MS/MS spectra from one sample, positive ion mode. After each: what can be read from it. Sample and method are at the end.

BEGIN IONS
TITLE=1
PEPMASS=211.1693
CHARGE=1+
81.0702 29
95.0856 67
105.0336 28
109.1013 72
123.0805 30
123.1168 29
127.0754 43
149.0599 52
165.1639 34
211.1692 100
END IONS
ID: Fragments: 165.1639 C12H21+, 127.0754 C7H11O2+, 123.0805 C8H11O+, 109.1013 C8H13+, 95.0856 C7H11+, 81.0702 C6H9+. Likely formula C13H22O2 ([M+H]+, ion C13H23O2+). (p = 0.97). Retention 10.2 min.

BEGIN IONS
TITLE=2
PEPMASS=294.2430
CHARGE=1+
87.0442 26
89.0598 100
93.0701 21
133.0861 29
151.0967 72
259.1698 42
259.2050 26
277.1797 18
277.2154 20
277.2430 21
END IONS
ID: Ion formula C18H32NO2+; adduct and structure open. (p = 1.00). Retention 10.2 min.

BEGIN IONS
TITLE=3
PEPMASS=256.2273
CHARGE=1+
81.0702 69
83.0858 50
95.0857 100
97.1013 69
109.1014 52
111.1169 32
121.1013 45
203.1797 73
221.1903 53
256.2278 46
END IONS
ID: Fragment formulas: 203.1797 C15H23+, 95.0857 C7H11+. Ion formula C15H30NO2+; adduct and structure open. (p = 0.99). Retention 10.2 min.

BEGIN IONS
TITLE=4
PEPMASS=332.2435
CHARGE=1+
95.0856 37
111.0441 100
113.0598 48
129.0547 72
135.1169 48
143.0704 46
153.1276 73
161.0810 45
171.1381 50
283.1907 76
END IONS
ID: Main product ions: 283.1907 C16H27O4+, 153.1276 C10H17O+, 129.0547 C6H9O3+, 111.0441 C6H7O2+. Ion formula C17H34NO5+; adduct and structure open. (p = 0.95). Retention 10.3 min.

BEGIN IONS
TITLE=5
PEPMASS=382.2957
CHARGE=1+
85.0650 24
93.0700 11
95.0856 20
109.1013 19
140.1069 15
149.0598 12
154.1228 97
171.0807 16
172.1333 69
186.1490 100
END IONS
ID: Ion formula C22H40NO4+; adduct and structure open. (p = 0.97). Retention 10.3 min.

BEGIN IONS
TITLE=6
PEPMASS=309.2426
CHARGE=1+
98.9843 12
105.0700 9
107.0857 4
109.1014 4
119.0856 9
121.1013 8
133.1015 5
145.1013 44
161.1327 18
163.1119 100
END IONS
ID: Peaks explained: 163.1119 C11H15O+, 161.1327 C12H17+, 145.1013 C11H13+, 121.1013 C9H13+, 119.0856 C9H11+, 105.0700 C8H9+. Ion formula C19H33O3+; adduct and structure open. (p = 0.99). Retention 10.3 min.

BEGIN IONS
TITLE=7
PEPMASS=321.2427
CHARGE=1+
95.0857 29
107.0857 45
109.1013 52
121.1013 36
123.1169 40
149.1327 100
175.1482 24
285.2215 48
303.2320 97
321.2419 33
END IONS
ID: Ion formula C20H33O3+; adduct and structure open. (p = 1.00). Retention 10.3 min.

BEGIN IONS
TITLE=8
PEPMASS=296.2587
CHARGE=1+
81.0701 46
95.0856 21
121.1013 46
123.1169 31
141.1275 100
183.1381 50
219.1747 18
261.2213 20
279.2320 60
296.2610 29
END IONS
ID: Assigned ions: 279.2320 C18H31O2+, 183.1381 C11H19O2+, 141.1275 C9H17O+. Ion formula C18H34NO2+; adduct and structure open. (p = 1.00). Retention 10.4 min.

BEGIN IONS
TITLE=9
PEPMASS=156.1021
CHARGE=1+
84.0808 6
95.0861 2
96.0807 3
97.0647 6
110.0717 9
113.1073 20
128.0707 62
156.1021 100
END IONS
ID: Ion formula C8H14NO2+; adduct and structure open. (p = 0.98). Retention 10.4 min.

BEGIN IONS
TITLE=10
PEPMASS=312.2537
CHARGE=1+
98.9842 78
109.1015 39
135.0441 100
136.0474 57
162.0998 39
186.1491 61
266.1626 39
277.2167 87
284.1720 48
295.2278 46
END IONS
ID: Fragments: 295.2278 C18H31O3+, 277.2167 C18H29O2+, 186.1491 C10H20NO2+, 135.0441 C8H7O2+, 109.1015 C8H13+. Ion formula C18H34NO3+; adduct and structure open. (p = 0.98). Retention 10.4 min.

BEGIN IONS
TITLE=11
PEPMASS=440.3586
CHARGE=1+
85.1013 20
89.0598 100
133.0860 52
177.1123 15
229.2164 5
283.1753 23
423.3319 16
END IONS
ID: Likely formula C22H46O7 ([M+NH4]+, ion C22H50NO7+). (p = 0.99). Retention 10.4 min.
Candidates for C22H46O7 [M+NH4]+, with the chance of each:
- CCCCCCCCCCOCCOCCOCCOCCOCCOCCO, p=0.45
- CC(C)CCCCCCCOCCOCCOCCOCCOCCOCCO, p=0.06
- not listed, p=0.49

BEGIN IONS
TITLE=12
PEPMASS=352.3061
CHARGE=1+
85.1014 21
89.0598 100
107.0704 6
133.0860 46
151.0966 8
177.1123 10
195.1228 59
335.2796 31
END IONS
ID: Main product ions: 335.2796 C18H39O5+, 195.1228 C8H19O5+, 85.1014 C6H13+. Likely formula C18H38O5 ([M+NH4]+, ion C18H42NO5+). Class: Organooxygen compounds. (p = 0.99). Retention 10.4 min.
Candidates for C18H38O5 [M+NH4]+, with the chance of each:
- 2-[2-[2-(2-decoxyethoxy)ethoxy]ethoxy]ethanol, CCCCCCCCCCOCCOCCOCCOCCO, p=0.37
- 2-[2-[2-[2-(8-methylnonoxy)ethoxy]ethoxy]ethoxy]ethanol, CC(C)CCCCCCCOCCOCCOCCOCCO, p=0.05
- not listed, p=0.58

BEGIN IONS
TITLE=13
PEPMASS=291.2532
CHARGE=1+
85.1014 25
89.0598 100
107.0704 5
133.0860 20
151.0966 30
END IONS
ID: Ion formula C16H35O4+; adduct and structure open. (p = 1.00). Retention 10.4 min.

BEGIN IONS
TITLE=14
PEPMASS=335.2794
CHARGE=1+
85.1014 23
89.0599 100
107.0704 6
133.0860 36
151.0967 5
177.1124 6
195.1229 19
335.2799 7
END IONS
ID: Level 3: related to the [M+H]+ ion of Tetraethyleneglycol monobutyl ether, CCCCOCCOCCOCCOCCO, with +C6H12 (+84.0939 Da). That gives C18H38O5 ([M+H]+). The link is tentative. May be an in-source fragment of scan 12. Retention 10.5 min.

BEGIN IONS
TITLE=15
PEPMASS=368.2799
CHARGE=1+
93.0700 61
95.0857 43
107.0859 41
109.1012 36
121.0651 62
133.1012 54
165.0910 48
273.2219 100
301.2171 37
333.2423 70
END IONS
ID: Ion formula C21H38NO4+; adduct and structure open. (p = 1.00). Retention 10.5 min.

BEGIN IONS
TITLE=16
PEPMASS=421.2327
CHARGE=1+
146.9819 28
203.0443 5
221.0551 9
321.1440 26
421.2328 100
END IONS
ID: Fragments: 321.1440 C12H27NaO6P+, 221.0551 C6H15NaO5P+, 203.0443 C6H13NaO4P+, 146.9819 C2H5NaO4P+. Likely formula C18H39O7P ([M+Na]+, ion C18H39NaO7P+). (p = 1.00). Retention 10.5 min.
Candidates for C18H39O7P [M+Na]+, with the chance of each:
- Tri(butoxyethyl)phosphate, CCCCOCCOP(=O)(OCCOCCCC)OCCOCCCC, p=0.17
- not listed, p=0.83

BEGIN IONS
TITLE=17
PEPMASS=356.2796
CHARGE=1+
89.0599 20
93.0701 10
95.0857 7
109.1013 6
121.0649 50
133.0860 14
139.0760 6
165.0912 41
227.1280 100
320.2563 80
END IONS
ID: Likely formula C20H34O4 ([M+NH4]+, ion C20H38NO4+). (p = 0.95). Retention 10.5 min.
Candidates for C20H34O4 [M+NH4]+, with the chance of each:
- CC(C)(C)CC(C)(C)c1ccc(OCCOCCOCCO)cc1, p=0.49
- not listed, p=0.51

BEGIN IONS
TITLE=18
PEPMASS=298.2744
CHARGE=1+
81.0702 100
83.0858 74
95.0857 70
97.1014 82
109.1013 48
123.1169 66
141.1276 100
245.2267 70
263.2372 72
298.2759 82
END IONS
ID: Fragments: 141.1276 C9H17O+, 97.1014 C7H13+, 81.0702 C6H9+. Ion formula C18H36NO2+; adduct and structure open. (p = 1.00). Retention 10.6 min.

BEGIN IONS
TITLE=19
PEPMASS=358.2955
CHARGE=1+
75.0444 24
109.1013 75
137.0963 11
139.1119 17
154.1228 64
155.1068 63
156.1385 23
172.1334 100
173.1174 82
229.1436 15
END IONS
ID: Ion formula C20H40NO4+; adduct and structure open. (p = 0.93). Retention 10.6 min.

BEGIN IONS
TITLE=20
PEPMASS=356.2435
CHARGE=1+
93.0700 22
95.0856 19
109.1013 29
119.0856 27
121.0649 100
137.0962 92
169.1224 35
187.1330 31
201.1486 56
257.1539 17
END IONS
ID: Main product ions: 201.1486 C11H21O3+, 187.1330 C10H19O3+, 169.1224 C10H17O2+, 137.0962 C9H13O+, 121.0649 C8H9O+, 109.1013 C8H13+. Ion formula C19H34NO5+; adduct and structure open. (p = 0.99). Retention 10.6 min.

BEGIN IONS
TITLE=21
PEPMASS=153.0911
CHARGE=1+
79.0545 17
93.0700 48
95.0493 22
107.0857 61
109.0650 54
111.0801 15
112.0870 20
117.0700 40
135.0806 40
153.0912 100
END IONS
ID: Peaks explained: 109.0650 C7H9O+, 107.0857 C8H11+, 93.0700 C7H9+. Ion formula C9H13O2+; adduct and structure open. (p = 1.00). Retention 10.6 min.

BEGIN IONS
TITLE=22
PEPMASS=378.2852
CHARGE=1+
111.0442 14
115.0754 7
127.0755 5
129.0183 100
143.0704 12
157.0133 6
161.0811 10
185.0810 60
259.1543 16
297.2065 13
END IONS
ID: Fragments: 297.2065 C17H29O4+, 185.0810 C9H13O4+, 129.0183 C5H5O4+, 111.0442 C6H7O2+. Likely formula C19H36O6 ([M+NH4]+, ion C19H40NO6+). (p = 0.92). Retention 10.6 min.

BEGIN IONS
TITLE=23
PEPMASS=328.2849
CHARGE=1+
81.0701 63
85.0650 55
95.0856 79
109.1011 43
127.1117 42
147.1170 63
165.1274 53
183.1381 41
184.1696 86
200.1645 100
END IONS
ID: Ion formula C19H38NO3+; adduct and structure open. (p = 1.00). Retention 10.7 min.

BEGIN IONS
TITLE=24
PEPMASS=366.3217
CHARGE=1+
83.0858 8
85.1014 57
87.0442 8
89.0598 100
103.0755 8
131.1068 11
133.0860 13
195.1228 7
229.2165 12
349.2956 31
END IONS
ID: Main product ions: 349.2956 C19H41O5+, 131.1068 C7H15O2+, 103.0755 C5H11O2+, 87.0442 C4H7O2+, 85.1014 C6H13+, 83.0858 C6H11+. Likely formula C19H40O5 ([M+NH4]+, ion C19H44NO5+). (p = 0.99). Retention 10.7 min.

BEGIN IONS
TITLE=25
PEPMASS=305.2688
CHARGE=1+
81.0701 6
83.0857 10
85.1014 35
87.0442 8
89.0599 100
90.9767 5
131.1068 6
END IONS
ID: Peaks explained: 85.1014 C6H13+, 83.0857 C6H11+. Likely formula C17H36O4 ([M+H]+, ion C17H37O4+). Class: Organooxygen compounds. (p = 0.97). Retention 10.7 min.
Candidates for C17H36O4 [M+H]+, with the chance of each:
- CCCCCCCCCCOCCOCCOCC(C)O (in silico), p=0.17
- CCCCCCCCCCOCCOCCOCCCO (in silico), p=0.03
- not listed, p=0.80

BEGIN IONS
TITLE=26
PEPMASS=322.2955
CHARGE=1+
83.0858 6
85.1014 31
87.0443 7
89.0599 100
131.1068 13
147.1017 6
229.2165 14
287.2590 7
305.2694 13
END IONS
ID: Fragments: 229.2165 C14H29O2+, 131.1068 C7H15O2+, 85.1014 C6H13+. Likely formula C17H36O4 ([M+NH4]+, ion C17H40NO4+). Class: Organooxygen compounds. (p = 0.99). Retention 10.7 min.
Candidates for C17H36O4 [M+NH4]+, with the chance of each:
- CCCCCCCCCCOCCOCCOCC(C)O (in silico), p=0.16
- not listed, p=0.84

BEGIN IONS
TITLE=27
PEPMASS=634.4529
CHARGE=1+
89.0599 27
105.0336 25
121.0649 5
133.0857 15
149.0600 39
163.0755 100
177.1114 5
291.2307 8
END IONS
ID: Main product ions: 163.0755 C10H11O2+, 149.0600 C9H9O2+, 105.0336 C7H5O+, 89.0599 C4H9O2+. Best structure, with high confidence: Nonoxynol-9, CCCCCCCCCc1ccc(OCCOCCOCCOCCOCCOCCOCCOCCOCCO)cc1 (C33H60O10, [M+NH4]+). (p = 0.92). Retention 10.8 min.
Candidates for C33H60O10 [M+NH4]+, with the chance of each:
- Nonoxynol-9, CCCCCCCCCc1ccc(OCCOCCOCCOCCOCCOCCOCCOCCOCCO)cc1, p=0.92
- not listed, p=0.08

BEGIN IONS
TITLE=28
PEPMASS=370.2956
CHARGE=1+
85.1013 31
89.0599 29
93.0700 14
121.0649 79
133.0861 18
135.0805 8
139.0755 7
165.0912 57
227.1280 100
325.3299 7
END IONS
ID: Likely formula C21H36O4 ([M+NH4]+, ion C21H40NO4+). Class: Phenol ethers. (p = 0.98). Retention 10.8 min.
Candidates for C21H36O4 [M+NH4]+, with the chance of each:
- CCCCCCC(C)(C)c1ccc(OCCOCCOCCO)cc1, p=0.29
- not listed, p=0.71

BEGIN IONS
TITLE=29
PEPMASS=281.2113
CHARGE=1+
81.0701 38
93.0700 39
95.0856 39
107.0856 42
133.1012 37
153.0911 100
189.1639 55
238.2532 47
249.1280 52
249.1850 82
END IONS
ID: Ion formula C17H29O3+; adduct and structure open. (p = 1.00). Retention 10.8 min.

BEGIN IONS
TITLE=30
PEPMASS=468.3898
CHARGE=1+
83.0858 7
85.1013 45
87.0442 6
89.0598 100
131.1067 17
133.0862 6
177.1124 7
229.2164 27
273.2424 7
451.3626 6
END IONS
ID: Likely formula C24H50O7 ([M+NH4]+, ion C24H54NO7+). Class: Organooxygen compounds. (p = 0.98). Retention 10.8 min.

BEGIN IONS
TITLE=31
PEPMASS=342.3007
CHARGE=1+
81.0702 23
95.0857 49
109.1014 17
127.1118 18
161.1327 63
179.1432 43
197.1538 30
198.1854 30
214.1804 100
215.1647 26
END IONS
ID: Ion formula C20H40NO3+; adduct and structure open. (p = 0.91). Retention 10.9 min.

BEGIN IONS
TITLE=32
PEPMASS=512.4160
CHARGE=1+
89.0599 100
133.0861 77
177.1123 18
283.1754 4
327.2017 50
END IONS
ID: Likely formula C26H54O8 ([M+NH4]+, ion C26H58NO8+). Class: Organooxygen compounds. (p = 0.96). Retention 10.9 min.
Candidates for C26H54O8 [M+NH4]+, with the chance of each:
- Dodecylheptaglycol, CCCCCCCCCCCCOCCOCCOCCOCCOCCOCCOCCO, p=0.30
- CCCCCCCCCCC(C)OCCOCCOCCOCCOCCOCCOCCO (in silico), p=0.05
- not listed, p=0.65

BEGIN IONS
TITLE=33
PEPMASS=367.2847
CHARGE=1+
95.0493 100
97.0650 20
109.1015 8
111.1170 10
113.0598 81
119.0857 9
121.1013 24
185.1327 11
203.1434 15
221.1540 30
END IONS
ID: Ion formula C22H39O4+; adduct and structure open. (p = 0.95). Retention 10.9 min.

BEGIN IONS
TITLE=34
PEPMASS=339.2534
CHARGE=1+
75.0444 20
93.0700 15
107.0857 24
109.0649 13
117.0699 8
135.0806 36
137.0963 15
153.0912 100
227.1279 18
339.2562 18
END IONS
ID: Main product ions: 227.1279 C12H19O4+, 153.0912 C9H13O2+, 135.0806 C9H11O+, 107.0857 C8H11+, 93.0700 C7H9+, 75.0444 C3H7O2+. Ion formula C20H35O4+; adduct and structure open. (p = 1.00). Retention 11.0 min.

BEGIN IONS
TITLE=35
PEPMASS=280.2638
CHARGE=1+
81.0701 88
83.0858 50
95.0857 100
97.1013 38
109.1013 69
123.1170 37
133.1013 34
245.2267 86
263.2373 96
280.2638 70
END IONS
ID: Ion formula C18H34NO+; adduct and structure open. Class: Fatty Acyls. (p = 0.99). Retention 11.0 min.

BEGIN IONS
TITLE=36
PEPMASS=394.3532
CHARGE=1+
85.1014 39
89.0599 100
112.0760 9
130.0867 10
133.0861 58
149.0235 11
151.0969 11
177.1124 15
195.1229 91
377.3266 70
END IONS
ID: Main product ions: 377.3266 C21H45O5+, 195.1229 C8H19O5+, 151.0969 C6H15O4+, 85.1014 C6H13+. Likely formula C21H44O5 ([M+NH4]+, ion C21H48NO5+). (p = 0.94). Retention 11.0 min.
Candidates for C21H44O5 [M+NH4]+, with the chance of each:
- 2-[2-[2-(2-tridecoxyethoxy)ethoxy]ethoxy]ethanol, CCCCCCCCCCCCCOCCOCCOCCOCCO, p=0.30
- 2-[2-[2-[2-(11-methyldodecoxy)ethoxy]ethoxy]ethoxy]ethanol, CC(C)CCCCCCCCCCOCCOCCOCCOCCO, p=0.05
- not listed, p=0.65

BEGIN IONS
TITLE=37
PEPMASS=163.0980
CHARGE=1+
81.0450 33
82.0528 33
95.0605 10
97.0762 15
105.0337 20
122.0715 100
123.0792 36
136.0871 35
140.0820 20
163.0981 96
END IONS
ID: Fragment formulas: 136.0871 C7H10N3+, 122.0715 C6H8N3+, 81.0450 C4H5N2+. Ion formula C8H11N4+; adduct and structure open. (p = 1.00). Retention 11.0 min.

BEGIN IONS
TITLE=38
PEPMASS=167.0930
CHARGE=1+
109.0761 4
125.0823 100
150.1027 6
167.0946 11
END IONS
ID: Likely formula C7H10N4O ([M+H]+, ion C7H11N4O+). (p = 0.95). Retention 11.1 min.
Candidates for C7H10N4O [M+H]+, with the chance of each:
- CC(=O)Nc1nc(C)nc(C)n1 (in silico), p=0.06
- CC(=O)Nc1nnc(C)c(C)n1 (in silico), p=0.05
- N-[6-(methylamino)pyrimidin-4-yl]acetamide, CNc1cc(NC(C)=O)ncn1, p=0.04
- not listed, p=0.85

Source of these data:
Source given for the study: environmental samples
MS platform: Q Exactive
Study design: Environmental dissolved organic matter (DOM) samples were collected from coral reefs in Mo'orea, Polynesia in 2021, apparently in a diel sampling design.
Setting: coral reef
Material: reef water dissolved organic matter
Title: Moorea2021 Diel PearlJam Recharge
